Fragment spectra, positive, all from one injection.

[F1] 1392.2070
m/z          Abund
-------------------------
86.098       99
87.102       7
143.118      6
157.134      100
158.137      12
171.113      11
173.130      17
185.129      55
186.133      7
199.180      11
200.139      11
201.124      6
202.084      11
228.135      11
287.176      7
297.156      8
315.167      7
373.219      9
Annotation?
Unassigned. It comes off at 4.1 min.

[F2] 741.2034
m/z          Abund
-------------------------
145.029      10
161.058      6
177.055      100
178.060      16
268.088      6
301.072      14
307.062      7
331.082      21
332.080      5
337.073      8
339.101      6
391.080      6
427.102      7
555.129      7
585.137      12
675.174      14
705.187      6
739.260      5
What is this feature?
Not annotated. It comes off at 3.6 min.

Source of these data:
Organism or sample type: Ceratotherium simum simum
Instrument: maXis
Study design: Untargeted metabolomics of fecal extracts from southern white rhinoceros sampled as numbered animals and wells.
Extract: methanol
Material: feces
Method: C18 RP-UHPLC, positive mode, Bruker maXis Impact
Dataset: SD Zoo - TheWilds - Maxis
